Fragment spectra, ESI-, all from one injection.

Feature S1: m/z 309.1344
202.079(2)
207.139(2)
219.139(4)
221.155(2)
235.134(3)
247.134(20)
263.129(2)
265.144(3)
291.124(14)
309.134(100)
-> The ion is C16H21O6-. Estimated probability 1.00.
Assigned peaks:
m/z 207.139 C13H19O2-
m/z 219.139 C14H19O2-
m/z 221.155 C14H21O2-
m/z 235.134 C14H19O3-
m/z 247.134 C15H19O3-
m/z 263.129 C15H19O4-
m/z 265.144 C15H21O4-
m/z 291.124 C16H19O5-
m/z 309.134 C16H21O6- precursor

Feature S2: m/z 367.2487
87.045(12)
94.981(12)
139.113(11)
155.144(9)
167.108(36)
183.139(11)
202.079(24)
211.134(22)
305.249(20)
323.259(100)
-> Likely formula C21H36O5 ([M-H]-, ion C21H35O5-). Estimated probability 0.72.
Assigned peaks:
m/z 87.045 C4H7O2-
m/z 139.113 C9H15O-
m/z 155.144 C10H19O-
m/z 167.108 C10H15O2-
m/z 183.139 C11H19O2-
m/z 211.134 C12H19O3-
m/z 305.249 C20H33O2-
m/z 323.259 C20H35O3-

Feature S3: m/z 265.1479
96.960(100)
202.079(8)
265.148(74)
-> Likely formula C12H26O4S ([M-H]-, ion C12H25O4S-). Estimated probability 0.96.
Ranked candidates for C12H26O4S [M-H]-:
Dodecyl sulfate, CCCCCCCCCCCCOS(=O)(=O)O 0.30
10-methylundecyl hydrogen sulfate, CC(C)CCCCCCCCCOS(=O)(=O)O 0.05
2-methylundecyl hydrogen sulfate, CCCCCCCCCC(C)COS(=O)(=O)O 0.04
dodecan-5-yl hydrogen sulfate, CCCCCCCC(CCCC)OS(=O)(=O)O 0.04
dodecan-6-yl hydrogen sulfate, CCCCCCC(CCCCC)OS(=O)(=O)O 0.04
something else 0.53
Assigned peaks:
m/z 96.960 HO4S-
m/z 265.148 C12H25O4S- precursor

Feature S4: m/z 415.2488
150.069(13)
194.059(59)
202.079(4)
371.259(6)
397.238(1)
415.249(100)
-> Likely formula C25H36O5 ([M-H]-, ion C25H35O5-). Estimated probability 0.98.
Ranked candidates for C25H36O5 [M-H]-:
CC(=CCC1(C)C(=O)C(C)=C(O)C(C(=O)O)=C1C)CCC=C(C)CCC1OC1(C)C 0.21
COC(=O)C1=C(C)C(C)(CC=C(C)CCC=C(C)CCC2OC2(C)C)C(=O)C=C1O 0.04
CC1=C2OC3(CC2(C)C(C)=C(C(=O)O)C1=O)C(C)CCC1C(C)(C)C(O)CCC13C 0.03
something else 0.72
Assigned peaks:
m/z 150.069 C9H10O2-•
m/z 194.059 C10H10O4-•
m/z 371.259 C24H35O3-
m/z 415.249 C25H35O5- precursor

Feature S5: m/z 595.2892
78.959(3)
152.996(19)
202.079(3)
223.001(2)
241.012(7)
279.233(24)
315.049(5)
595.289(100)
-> lysophosphatidylinositol; LPI 18:2; C27H49O12P; [M-H]-. The chain is known only by its carbons and double bonds.
Assigned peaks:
m/z 78.959 O3P-
m/z 152.996 C3H6O5P-
m/z 223.001 C6H8O7P-
m/z 241.012 C6H10O8P-
m/z 279.233 C18H31O2-
m/z 315.049 C9H16O10P-
m/z 595.289 C27H48O12P- precursor

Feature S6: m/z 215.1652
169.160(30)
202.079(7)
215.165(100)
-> The ion is C12H23O3-. Estimated probability 1.00.
Assigned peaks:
m/z 169.160 C11H21O-
m/z 215.165 C12H23O3- precursor

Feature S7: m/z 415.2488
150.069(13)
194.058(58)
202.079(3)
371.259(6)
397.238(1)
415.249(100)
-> Likely formula C25H36O5 ([M-H]-, ion C25H35O5-). Likely class: Prenol lipids. Estimated probability 0.98.
Ranked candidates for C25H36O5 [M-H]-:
CC(=CCC1(C)C(=O)C(C)=C(O)C(C(=O)O)=C1C)CCC=C(C)CCC1OC1(C)C 0.21
COC(=O)C1=C(C)C(C)(CC=C(C)CCC=C(C)CCC2OC2(C)C)C(=O)C=C1O 0.04
CC1=C2OC3(CC2(C)C(C)=C(C(=O)O)C1=O)C(C)CCC1C(C)(C)C(O)CCC13C 0.03
something else 0.72
Assigned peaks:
m/z 150.069 C9H10O2-•
m/z 194.058 C10H10O4-•
m/z 371.259 C24H35O3-
m/z 415.249 C25H35O5- precursor

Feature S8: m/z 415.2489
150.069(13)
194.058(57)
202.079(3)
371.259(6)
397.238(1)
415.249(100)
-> Likely formula C25H36O5 ([M-H]-, ion C25H35O5-). Likely class: Prenol lipids. Estimated probability 0.98.
Ranked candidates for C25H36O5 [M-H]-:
CC(=CCC1(C)C(=O)C(C)=C(O)C(C(=O)O)=C1C)CCC=C(C)CCC1OC1(C)C 0.21
COC(=O)C1=C(C)C(C)(CC=C(C)CCC=C(C)CCC2OC2(C)C)C(=O)C=C1O 0.04
CC1=C2OC3(CC2(C)C(C)=C(C(=O)O)C1=O)C(C)CCC1C(C)(C)C(O)CCC13C 0.03
something else 0.72
Assigned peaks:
m/z 150.069 C9H10O2-•
m/z 194.058 C10H10O4-•
m/z 371.259 C24H35O3-
m/z 415.249 C25H35O5- precursor

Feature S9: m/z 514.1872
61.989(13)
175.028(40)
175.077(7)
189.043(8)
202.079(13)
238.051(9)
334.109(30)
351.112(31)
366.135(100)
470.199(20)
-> The ion is C30H28NO7-. Estimated probability 0.97.
Assigned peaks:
m/z 175.028 C9H5NO3-•
m/z 175.077 C11H11O2-
m/z 238.051 C14H8NO3-
m/z 334.109 C20H16NO4-
m/z 351.112 C20H17NO5-•
m/z 366.135 C21H20NO5-
m/z 470.199 C29H28NO5-

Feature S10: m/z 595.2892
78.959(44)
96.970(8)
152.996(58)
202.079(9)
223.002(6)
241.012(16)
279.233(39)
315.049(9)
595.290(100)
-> lysophosphatidylinositol; LPI 18:2; C27H49O12P; [M-H]-.
Assigned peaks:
m/z 78.959 O3P-
m/z 96.970 H2O4P-
m/z 152.996 C3H6O5P-
m/z 223.002 C6H8O7P-
m/z 241.012 C6H10O8P-
m/z 279.233 C18H31O2-
m/z 315.049 C9H16O10P-
m/z 595.290 C27H48O12P- precursor

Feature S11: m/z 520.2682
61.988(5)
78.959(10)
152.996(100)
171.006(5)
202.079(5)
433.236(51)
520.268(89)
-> Likely formula C24H44NO9P ([M-H]-, ion C24H43NO9P-). Estimated probability 0.98.
Assigned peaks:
m/z 78.959 O3P-
m/z 152.996 C3H6O5P-
m/z 171.006 C3H8O6P-
m/z 433.236 C21H38O7P-
m/z 520.268 C24H43NO9P- precursor

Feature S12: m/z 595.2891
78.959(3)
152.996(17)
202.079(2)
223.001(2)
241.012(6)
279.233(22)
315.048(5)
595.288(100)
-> LPI 18:2, C27H49O12P, [M-H]-; lysophosphatidylinositol by its class-specific fragments. Double-bond position and branching are not determined.
Assigned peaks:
m/z 78.959 O3P-
m/z 152.996 C3H6O5P-
m/z 223.001 C6H8O7P-
m/z 241.012 C6H10O8P-
m/z 279.233 C18H31O2-
m/z 315.048 C9H16O10P-
m/z 595.288 C27H48O12P- precursor

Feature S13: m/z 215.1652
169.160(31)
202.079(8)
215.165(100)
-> The ion is C12H23O3-. Estimated probability 1.00.
Assigned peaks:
m/z 169.160 C11H21O-
m/z 215.165 C12H23O3- precursor

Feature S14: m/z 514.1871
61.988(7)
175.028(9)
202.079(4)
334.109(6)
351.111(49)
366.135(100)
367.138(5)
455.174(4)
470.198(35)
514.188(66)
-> Likely formula C30H29NO7 ([M-H]-, ion C30H28NO7-). Estimated probability 0.89.
Assigned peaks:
m/z 334.109 C20H16NO4-
m/z 351.111 C20H17NO5-•
m/z 366.135 C21H20NO5-
m/z 470.198 C29H28NO5-
m/z 514.188 C30H28NO7- precursor

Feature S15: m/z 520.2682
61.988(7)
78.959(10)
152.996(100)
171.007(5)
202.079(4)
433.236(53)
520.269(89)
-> Likely formula C24H44NO9P ([M-H]-, ion C24H43NO9P-). Estimated probability 0.98.
Assigned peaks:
m/z 78.959 O3P-
m/z 152.996 C3H6O5P-
m/z 171.007 C3H8O6P-
m/z 433.236 C21H38O7P-
m/z 520.269 C24H43NO9P- precursor

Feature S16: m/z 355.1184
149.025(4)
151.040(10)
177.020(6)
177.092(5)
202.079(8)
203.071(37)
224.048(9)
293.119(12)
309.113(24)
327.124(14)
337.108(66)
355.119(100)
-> The ion is C20H19O6-. Estimated probability 1.00.
Assigned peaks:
m/z 149.025 C8H5O3-
m/z 151.040 C8H7O3-
m/z 177.020 C9H5O4-
m/z 177.092 C11H13O2-
m/z 203.071 C12H11O3-
m/z 224.048 C14H8O3-•
m/z 293.119 C19H17O3-
m/z 309.113 C19H17O4-
m/z 327.124 C19H19O5-
m/z 337.108 C20H17O5-
m/z 355.119 C20H19O6- precursor

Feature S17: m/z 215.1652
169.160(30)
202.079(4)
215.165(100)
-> The ion is C12H23O3-. Estimated probability 1.00.
Assigned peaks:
m/z 169.160 C11H21O-
m/z 215.165 C12H23O3- precursor

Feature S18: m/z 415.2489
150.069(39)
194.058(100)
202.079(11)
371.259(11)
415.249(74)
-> Likely formula C25H36O5 ([M-H]-, ion C25H35O5-). Likely class: Prenol lipids. Estimated probability 0.98.
Ranked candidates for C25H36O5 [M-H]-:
CC(=CCC1(C)C(=O)C(C)=C(O)C(C(=O)O)=C1C)CCC=C(C)CCC1OC1(C)C 0.21
COC(=O)C1=C(C)C(C)(CC=C(C)CCC=C(C)CCC2OC2(C)C)C(=O)C=C1O 0.04
CC1=C2OC3(CC2(C)C(C)=C(C(=O)O)C1=O)C(C)CCC1C(C)(C)C(O)CCC13C 0.03
something else 0.72
Assigned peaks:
m/z 150.069 C9H10O2-•
m/z 194.058 C10H10O4-•
m/z 371.259 C24H35O3-
m/z 415.249 C25H35O5- precursor

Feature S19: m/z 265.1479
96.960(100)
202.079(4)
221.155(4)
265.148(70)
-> Likely formula C12H26O4S ([M-H]-, ion C12H25O4S-). Estimated probability 0.98.
Ranked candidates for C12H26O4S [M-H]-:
Dodecyl sulfate, CCCCCCCCCCCCOS(=O)(=O)O 0.30
dodecan-5-yl hydrogen sulfate, CCCCCCCC(CCCC)OS(=O)(=O)O 0.04
2-butyloctyl hydrogen sulfate, CCCCCCC(CCCC)COS(=O)(=O)O 0.03
something else 0.63
Assigned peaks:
m/z 96.960 HO4S-
m/z 265.148 C12H25O4S- precursor

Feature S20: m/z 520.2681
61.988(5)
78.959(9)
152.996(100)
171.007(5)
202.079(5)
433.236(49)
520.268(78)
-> Likely formula C24H44NO9P ([M-H]-, ion C24H43NO9P-). Likely class: Glycerophospholipids. Estimated probability 0.98.
Assigned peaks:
m/z 78.959 O3P-
m/z 152.996 C3H6O5P-
m/z 171.007 C3H8O6P-
m/z 433.236 C21H38O7P-
m/z 520.268 C24H43NO9P- precursor

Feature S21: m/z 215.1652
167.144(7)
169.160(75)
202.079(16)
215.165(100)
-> The ion is C12H23O3-. Estimated probability 1.00.
Assigned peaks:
m/z 167.144 C11H19O-
m/z 169.160 C11H21O-
m/z 215.165 C12H23O3- precursor

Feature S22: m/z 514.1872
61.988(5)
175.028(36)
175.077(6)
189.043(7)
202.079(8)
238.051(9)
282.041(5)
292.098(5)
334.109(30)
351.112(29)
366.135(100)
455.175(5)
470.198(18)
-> Likely formula C30H29NO7 ([M-H]-, ion C30H28NO7-). Estimated probability 0.89.
Assigned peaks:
m/z 175.028 C9H5NO3-•
m/z 175.077 C11H11O2-
m/z 238.051 C14H8NO3-
m/z 282.041 C15H8NO5-
m/z 292.098 C18H14NO3-
m/z 334.109 C20H16NO4-
m/z 351.112 C20H17NO5-•
m/z 366.135 C21H20NO5-
m/z 470.198 C29H28NO5-

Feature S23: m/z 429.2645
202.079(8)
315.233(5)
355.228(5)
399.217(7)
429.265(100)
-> The ion is C26H37O5-. Estimated probability 0.98.
Assigned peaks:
m/z 315.233 C21H31O2-
m/z 355.228 C23H31O3-
m/z 399.217 C24H31O5-
m/z 429.265 C26H37O5- precursor

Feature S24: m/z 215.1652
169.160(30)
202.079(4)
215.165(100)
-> The ion is C12H23O3-. Estimated probability 1.00.
Assigned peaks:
m/z 169.160 C11H21O-
m/z 215.165 C12H23O3- precursor

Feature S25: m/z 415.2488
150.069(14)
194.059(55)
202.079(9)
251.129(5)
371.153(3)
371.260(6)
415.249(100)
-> Likely formula C25H36O5 ([M-H]-, ion C25H35O5-). Estimated probability 0.98.
Ranked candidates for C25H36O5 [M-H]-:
CC(=CCC1(C)C(=O)C(C)=C(O)C(C(=O)O)=C1C)CCC=C(C)CCC1OC1(C)C 0.21
COC(=O)C1=C(C)C(C)(CC=C(C)CCC=C(C)CCC2OC2(C)C)C(=O)C=C1O 0.04
CC1=C2OC3(CC2(C)C(C)=C(C(=O)O)C1=O)C(C)CCC1C(C)(C)C(O)CCC13C 0.03
something else 0.72
Assigned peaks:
m/z 150.069 C9H10O2-•
m/z 194.059 C10H10O4-•
m/z 251.129 C14H19O4-
m/z 371.260 C24H35O3-
m/z 415.249 C25H35O5- precursor

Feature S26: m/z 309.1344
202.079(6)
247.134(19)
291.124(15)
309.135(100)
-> The ion is C16H21O6-. Estimated probability 1.00.
Assigned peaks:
m/z 247.134 C15H19O3-
m/z 291.124 C16H19O5-
m/z 309.135 C16H21O6- precursor

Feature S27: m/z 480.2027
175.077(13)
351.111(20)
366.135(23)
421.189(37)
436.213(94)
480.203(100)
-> The ion is C27H30NO7-. Estimated probability 0.98.
Assigned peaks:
m/z 175.077 C11H11O2-
m/z 351.111 C20H17NO5-•
m/z 366.135 C21H20NO5-
m/z 421.189 C25H27NO5-•
m/z 436.213 C26H30NO5-
m/z 480.203 C27H30NO7- precursor

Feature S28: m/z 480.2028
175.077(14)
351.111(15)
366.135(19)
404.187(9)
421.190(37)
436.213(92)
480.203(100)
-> The ion is C27H30NO7-. Estimated probability 0.98.
Assigned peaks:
m/z 175.077 C11H11O2-
m/z 351.111 C20H17NO5-•
m/z 366.135 C21H20NO5-
m/z 404.187 C25H26NO4-
m/z 421.190 C25H27NO5-•
m/z 436.213 C26H30NO5-
m/z 480.203 C27H30NO7- precursor

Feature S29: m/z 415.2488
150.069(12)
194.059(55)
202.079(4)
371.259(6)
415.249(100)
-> Likely formula C25H36O5 ([M-H]-, ion C25H35O5-). Likely class: Prenol lipids. Estimated probability 0.98.
Ranked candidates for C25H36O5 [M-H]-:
CC(=CCC1(C)C(=O)C(C)=C(O)C(C(=O)O)=C1C)CCC=C(C)CCC1OC1(C)C 0.21
COC(=O)C1=C(C)C(C)(CC=C(C)CCC=C(C)CCC2OC2(C)C)C(=O)C=C1O 0.04
CC1=C2OC3(CC2(C)C(C)=C(C(=O)O)C1=O)C(C)CCC1C(C)(C)C(O)CCC13C 0.03
something else 0.72
Assigned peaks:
m/z 150.069 C9H10O2-•
m/z 194.059 C10H10O4-•
m/z 371.259 C24H35O3-
m/z 415.249 C25H35O5- precursor
